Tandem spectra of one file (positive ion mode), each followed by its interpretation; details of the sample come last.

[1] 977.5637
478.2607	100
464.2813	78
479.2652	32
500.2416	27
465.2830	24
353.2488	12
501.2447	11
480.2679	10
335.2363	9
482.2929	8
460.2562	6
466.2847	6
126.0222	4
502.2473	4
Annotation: Unassigned. RT = 4.9 min

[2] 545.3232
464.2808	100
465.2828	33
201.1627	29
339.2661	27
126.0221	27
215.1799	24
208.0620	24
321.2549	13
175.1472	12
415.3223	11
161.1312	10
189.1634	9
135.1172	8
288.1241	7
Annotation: Ion C27H49N2O7S+, likely [M+NH4]+ of C27H45NO7S; structure open. (p = 0.94). RT = 5.2 min.
Annotated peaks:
  126.0221 C2H8NO3S+
  135.1172 C10H15+
  161.1312 C12H17+
  175.1472 C13H19+
  189.1634 C14H21+
  201.1627 C15H21+
  208.0620 C7H14NO4S+
  215.1799 C16H23+
  339.2661 C24H35O+
  415.3223 C24H47O3S+ (loss of C3H2N2O4)
  464.2808 C26H42NO4S+ (loss of CH7NO3)
Chance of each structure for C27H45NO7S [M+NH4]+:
  CC(CCC(=O)NCCS(=O)(=O)O)C1CCC2C3C(O)CC4CC(OC=O)CCC4(C)C3CCC12C (in silico), p=9%
  CC(CCC(=O)NCCS(=O)(=O)O)C1CCC2C3C(OC=O)CC4CC(O)CCC4(C)C3CCC12C (in silico), p=6%
  other, p=85%

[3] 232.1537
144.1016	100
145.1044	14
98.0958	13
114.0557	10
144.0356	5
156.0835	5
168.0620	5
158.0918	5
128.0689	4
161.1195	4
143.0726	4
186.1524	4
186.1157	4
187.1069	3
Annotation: Composition C11H22NO4+; not identified further. Likely class: Carboxylic acids and derivatives. (p = 0.97). RT = 2.3 min.
Annotated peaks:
  98.0958 C6H12N+ (loss of C5H10O4)
  114.0557 C5H8NO2+ (loss of C6H14O2)
  144.1016 C7H14NO2+ (loss of C4H8O2)

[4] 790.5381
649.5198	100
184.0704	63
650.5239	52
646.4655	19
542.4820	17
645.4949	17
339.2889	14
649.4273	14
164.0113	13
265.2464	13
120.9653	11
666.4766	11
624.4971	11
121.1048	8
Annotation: Composition C45H77NO8P+; not identified further. (p = 0.99). RT = 9.3 min.
Annotated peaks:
  339.2889 C21H39O3+
  649.5198 C43H69O4+ (loss of C2H8NO4P)
  650.5239 C39H73NO4P+ (loss of C6H4O4)
  666.4766 C42H67O4P+•

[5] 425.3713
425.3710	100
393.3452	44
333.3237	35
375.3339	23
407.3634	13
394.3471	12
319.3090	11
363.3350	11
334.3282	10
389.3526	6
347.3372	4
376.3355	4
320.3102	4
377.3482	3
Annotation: Best formula C25H48N2O3 as [M+H]+; not identified further. RT = 5.9 min.
Annotated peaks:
  319.3090 C21H39N2+ (loss of C4H10O3)
  333.3237 C22H41N2+ (loss of C3H8O3)
  363.3350 C23H43N2O+ (loss of C2H6O2)
  375.3339 C24H43N2O+ (loss of CH6O2)
  389.3526 C25H45N2O+ (loss of 2 H2O)
  393.3452 C24H45N2O2+ (loss of CH4O)
  407.3634 C25H47N2O2+ (loss of H2O)
  425.3710 precursor

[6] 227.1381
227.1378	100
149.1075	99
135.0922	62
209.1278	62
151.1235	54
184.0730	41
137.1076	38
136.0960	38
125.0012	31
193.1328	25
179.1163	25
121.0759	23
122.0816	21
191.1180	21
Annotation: Formula only (level 4): C11H18N2O3, [M+H]+. RT = 0.6 min.
Annotated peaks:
  121.0759 C7H9N2+ (loss of C4H10O3)
  122.0816 C4H12NO3+ (loss of C7H7N)
  135.0922 C8H11N2+ (loss of C3H8O3)
  136.0960 C5H14NO3+ (loss of C6H5N)
  137.1076 C8H13N2+ (loss of C3H6O3)
  149.1075 C9H13N2+ (loss of C2H6O3)
  151.1235 C9H15N2+ (loss of C2H4O3)
  179.1163 C10H15N2O+ (loss of CH4O2)
  191.1180 C11H15N2O+ (loss of 2 H2O)
  209.1278 C11H17N2O2+ (loss of H2O)
  227.1378 precursor

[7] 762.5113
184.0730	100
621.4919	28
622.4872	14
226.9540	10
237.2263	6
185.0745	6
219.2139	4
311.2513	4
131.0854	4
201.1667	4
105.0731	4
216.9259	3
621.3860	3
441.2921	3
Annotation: Composition C43H73NO8P+; not identified further. (p = 0.98). RT = 8.5 min.
Annotated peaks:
  184.0730 C5H15NO4P+

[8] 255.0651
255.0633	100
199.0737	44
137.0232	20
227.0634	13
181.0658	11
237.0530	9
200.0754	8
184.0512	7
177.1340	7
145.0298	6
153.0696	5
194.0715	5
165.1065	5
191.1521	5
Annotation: Composition C15H11O4+; not identified further. (p = 1.00). RT = 3.4 min.
Annotated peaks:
  137.0232 C7H5O3+ (loss of C8H6O)
  153.0696 C12H9+ (loss of C3H2O4)
  184.0512 C12H8O2+•
  194.0715 C14H10O+•
  199.0737 C13H11O2+ (loss of C2O2)
  237.0530 C15H9O3+ (loss of H2O)
  255.0633 precursor
Chance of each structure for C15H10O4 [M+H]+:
  Hispidol, O=C1C(=Cc2ccc(O)cc2)Oc2cc(O)ccc21, p=11%
  Daidzein, O=c1c(-c2ccc(O)cc2)coc2cc(O)ccc12, p=8%
  8,4'-Dihydroxyisoflavone, O=c1c(-c2ccc(O)cc2)coc2c(O)cccc12, p=4%
  other, p=77%

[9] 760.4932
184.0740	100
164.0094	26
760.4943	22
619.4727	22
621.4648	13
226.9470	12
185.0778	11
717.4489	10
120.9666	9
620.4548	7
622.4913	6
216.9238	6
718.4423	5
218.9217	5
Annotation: The ion is best explained as C43H71NO8P+. RT = 8.6 min.
Annotated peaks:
  164.0094 C4H7NO4P+
  619.4727 C41H63O4+ (loss of C2H8NO4P)
  717.4489 C41H66O8P+ (loss of C2H5N)
  718.4423 C40H65NO8P+ (loss of C3H6)
  760.4943 precursor

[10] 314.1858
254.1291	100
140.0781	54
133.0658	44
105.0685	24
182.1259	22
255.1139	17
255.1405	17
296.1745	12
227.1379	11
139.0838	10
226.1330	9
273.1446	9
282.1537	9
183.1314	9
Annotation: Ion C18H24N3O2+, likely [M+H]+ of C18H23N3O2; structure open. (p = 0.91). RT = 4.4 min.
Annotated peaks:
  105.0685 C8H9+
  226.1330 C14H16N3+ (loss of C4H8O2)
  255.1139 C15H15N2O2+ (loss of C3H9N)
  296.1745 C18H22N3O+ (loss of H2O)

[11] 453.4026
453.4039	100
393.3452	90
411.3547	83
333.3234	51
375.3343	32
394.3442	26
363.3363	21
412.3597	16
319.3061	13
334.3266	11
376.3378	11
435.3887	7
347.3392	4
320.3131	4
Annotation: Formula C27H52N2O3 ([M+H]+), rings plus double bonds: 3. No structure assigned. RT = 6.1 min.
Annotated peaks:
  333.3234 C22H41N2+ (loss of C5H12O3)
  347.3392 C23H43N2+ (loss of C4H10O3)
  363.3363 C23H43N2O+ (loss of C4H10O2)
  375.3343 C24H43N2O+ (loss of C3H10O2)
  393.3452 C24H45N2O2+ (loss of C3H8O)
  411.3547 C24H47N2O3+ (loss of C3H6)
  453.4039 precursor

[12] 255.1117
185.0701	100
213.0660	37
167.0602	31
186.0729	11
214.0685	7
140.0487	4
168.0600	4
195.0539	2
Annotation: Composition C15H15N2O2+; not identified further. (p = 0.99) Co-elutes with scan 10, which gives this ion as a fragment: possibly formed in the source. RT = 4.4 min.
Annotated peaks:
  167.0602 C11H7N2+ (loss of C4H8O2)
  185.0701 C11H9N2O+ (loss of C4H6O)
  213.0660 C12H9N2O2+ (loss of C3H6)

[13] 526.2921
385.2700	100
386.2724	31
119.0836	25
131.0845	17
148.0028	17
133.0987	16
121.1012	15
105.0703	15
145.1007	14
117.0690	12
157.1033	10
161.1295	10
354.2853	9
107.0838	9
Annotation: LPE 22:6, C27H44NO7P, [M+H]+; lysophosphatidylethanolamine by its class-specific fragments. RT = 5.7 min.
Annotated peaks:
  105.0703 C8H9+
  117.0690 C9H9+
  121.1012 C9H13+
  131.0845 C10H11+
  145.1007 C11H13+

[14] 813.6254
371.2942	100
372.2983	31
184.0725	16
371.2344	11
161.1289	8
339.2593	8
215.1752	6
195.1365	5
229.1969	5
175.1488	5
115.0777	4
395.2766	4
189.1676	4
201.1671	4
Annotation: Composition C50H85O8+; not identified further. Likely class: Steroids and steroid derivatives. (p = 1.00). RT = 6.4 min.
Annotated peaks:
  175.1488 C13H19+
  184.0725 C9H12O4+•
  195.1365 C12H19O2+
  371.2344 C27H31O+
  371.2942 C25H39O2+
  395.2766 C23H39O5+
Chance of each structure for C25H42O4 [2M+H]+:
  COC(=O)CCC(C)C1CCC2C3C(O)CC4CC(O)CCC4(C)C3CCC12C, p=30%
  Methyl Deoxycholate, COC(=O)CCC(C)C1CCC2C3CCC4CC(O)CCC4(C)C3CC(O)C12C, p=8%
  COC(=O)CCC(C)C1CCC2C3CC(O)C4CC(O)CCC4(C)C3CCC12C, p=6%
  COC(=O)CCC(C)C1CCC2C3CCC4CC(O)CCC4(C)C3C(O)CC12C, p=4%
  other, p=52%

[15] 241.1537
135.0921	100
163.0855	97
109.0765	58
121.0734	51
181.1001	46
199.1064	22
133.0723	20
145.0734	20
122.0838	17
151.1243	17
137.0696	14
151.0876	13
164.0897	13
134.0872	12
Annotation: Ion C12H21N2O3+, likely [M+H]+ of C12H20N2O3; structure open. (p = 0.79). RT = 2.8 min.
Annotated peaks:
  109.0765 C6H9N2+ (loss of C6H12O3)
  122.0838 C7H10N2+•
  135.0921 C8H11N2+ (loss of C4H10O3)
  137.0696 C7H9N2O+ (loss of C5H12O2)
  163.0855 C9H11N2O+ (loss of C3H10O2)
  199.1064 C9H15N2O3+ (loss of C3H6)

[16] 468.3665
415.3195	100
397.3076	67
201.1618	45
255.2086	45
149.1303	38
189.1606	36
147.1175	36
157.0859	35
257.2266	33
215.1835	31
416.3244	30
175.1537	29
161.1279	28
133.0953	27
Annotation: Composition C27H50NO5+; not identified further. (p = 0.98). RT = 5.7 min.
Annotated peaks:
  147.1175 C11H15+
  157.0859 C8H13O3+
  201.1618 C15H21+
  255.2086 C19H27+
  257.2266 C19H29+
  397.3076 C27H41O2+ (loss of H9NO3)
  415.3195 C27H43O3+ (loss of 2 H2O + NH3)

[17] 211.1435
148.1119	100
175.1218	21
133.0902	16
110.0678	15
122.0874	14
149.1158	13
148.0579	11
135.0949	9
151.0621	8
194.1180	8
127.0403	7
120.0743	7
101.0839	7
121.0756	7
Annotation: Composition C11H19N2O2+; not identified further. (p = 0.96). RT = 1.2 min.
Annotated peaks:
  121.0756 C7H9N2+ (loss of C4H10O2)
  148.1119 C10H14N+ (loss of CH5NO2)
  175.1218 C11H15N2+ (loss of 2 H2O)
  194.1180 C11H16NO2+ (loss of NH3)

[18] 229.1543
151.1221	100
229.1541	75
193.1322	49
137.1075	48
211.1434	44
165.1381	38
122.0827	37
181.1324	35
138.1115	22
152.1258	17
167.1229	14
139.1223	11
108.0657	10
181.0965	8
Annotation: Ion C11H21N2O3+, likely [M+H]+ of C11H20N2O3; structure open. (p = 0.96). RT = 1.5 min.
Annotated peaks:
  108.0657 C3H10NO3+ (loss of C8H11N)
  122.0827 C7H10N2+•
  137.1075 C8H13N2+ (loss of C3H8O3)
  139.1223 C8H15N2+ (loss of C3H6O3)
  151.1221 C9H15N2+ (loss of C2H6O3)
  165.1381 C10H17N2+ (loss of CH2O2 + H2O)
  181.0965 C9H13N2O2+ (loss of C2H8O)
  181.1324 C10H17N2O+ (loss of CH4O2)
  193.1322 C11H17N2O+ (loss of 2 H2O)
  211.1434 C11H19N2O2+ (loss of H2O)
  229.1541 precursor

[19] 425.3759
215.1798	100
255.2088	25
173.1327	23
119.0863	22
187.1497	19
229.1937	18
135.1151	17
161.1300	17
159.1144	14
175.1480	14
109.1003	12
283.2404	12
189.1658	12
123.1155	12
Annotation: Composition C30H49O+; not identified further. (p = 1.00). RT = 7.0 min.
Annotated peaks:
  109.1003 C8H13+
  119.0863 C9H11+
  123.1155 C9H15+
  173.1327 C13H17+
  175.1480 C13H19+
  215.1798 C16H23+
  229.1937 C17H25+ (loss of C13H24O)
  255.2088 C19H27+ (loss of C11H22O)
  283.2404 C21H31+ (loss of C9H18O)

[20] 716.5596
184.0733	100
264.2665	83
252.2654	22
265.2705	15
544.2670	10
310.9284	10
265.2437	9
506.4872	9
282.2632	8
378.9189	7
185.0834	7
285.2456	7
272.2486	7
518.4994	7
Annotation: [M+H]+ of PC O-32:2, C40H78NO7P (rule-based lipid annotation). Only the total of carbons and double bonds is known. RT = 8.5 min.
Annotated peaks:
  184.0733 C5H15NO4P+
  264.2665 C18H34N+

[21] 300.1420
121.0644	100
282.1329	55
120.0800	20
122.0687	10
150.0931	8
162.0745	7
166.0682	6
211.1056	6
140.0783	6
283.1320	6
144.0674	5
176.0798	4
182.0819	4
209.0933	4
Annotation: Ion C14H22NO6+, likely [M+H]+ of C14H21NO6; structure open. (p = 0.93). RT = 0.7 min.
Annotated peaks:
  120.0800 C8H10N+ (loss of C6H12O6)
  121.0644 C8H9O+ (loss of C6H13NO5)
  162.0745 C6H12NO4+ (loss of C8H10O2)
  182.0819 C9H12NO3+ (loss of C5H10O3)
  282.1329 C14H20NO5+ (loss of H2O)
Chance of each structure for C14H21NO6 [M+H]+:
  Oc1ccc(CCNCC2(O)OCC(O)C(O)C2O)cc1 (in silico), p=6%
  OCC1OC(O)(CNCCc2ccc(O)cc2)C(O)C1O (in silico), p=5%
  other, p=89%

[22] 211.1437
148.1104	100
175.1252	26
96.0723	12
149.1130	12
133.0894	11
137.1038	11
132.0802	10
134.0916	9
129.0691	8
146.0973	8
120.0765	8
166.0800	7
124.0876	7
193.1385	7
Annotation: Composition C11H19N2O2+; not identified further. (p = 0.93). RT = 2.3 min.
Annotated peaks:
  129.0691 C10H9+ (loss of CH10N2O2)
  132.0802 C9H10N+ (loss of C2H9NO2)
  133.0894 C9H11N+•
  148.1104 C10H14N+ (loss of CH5NO2)

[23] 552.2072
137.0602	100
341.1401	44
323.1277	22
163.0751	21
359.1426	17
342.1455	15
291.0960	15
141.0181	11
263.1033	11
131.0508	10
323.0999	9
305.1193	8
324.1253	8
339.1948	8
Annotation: Composition C26H34NO12+; not identified further. Likely class: Lignan glycosides. (p = 0.99). RT = 3.6 min.
Annotated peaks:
  137.0602 C8H9O2+
  141.0181 C6H5O4+
  163.0751 C10H11O2+
  291.0960 C11H17NO8+•
  323.1277 C20H19O4+
  324.1253 C12H22NO9+
  339.1948 C22H27O3+
  341.1401 C23H19NO2+•

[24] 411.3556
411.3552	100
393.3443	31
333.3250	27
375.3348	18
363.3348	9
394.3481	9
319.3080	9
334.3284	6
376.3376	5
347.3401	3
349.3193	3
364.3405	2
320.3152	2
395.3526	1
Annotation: Best ion formula, uncertain: C24H47N2O3+. (p = 0.80). RT = 5.8 min.
Annotated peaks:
  319.3080 C21H39N2+ (loss of C3H8O3)
  333.3250 C22H41N2+ (loss of C2H6O3)
  347.3401 C23H43N2+ (loss of CH2O2 + H2O)
  349.3193 C22H41N2O+ (loss of C2H6O2)
  363.3348 C23H43N2O+ (loss of CH4O2)
  375.3348 C24H43N2O+ (loss of 2 H2O)
  393.3443 C24H45N2O2+ (loss of H2O)
  411.3552 precursor

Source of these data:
Source given for the study: animalia
Instrument: maXis
Preparation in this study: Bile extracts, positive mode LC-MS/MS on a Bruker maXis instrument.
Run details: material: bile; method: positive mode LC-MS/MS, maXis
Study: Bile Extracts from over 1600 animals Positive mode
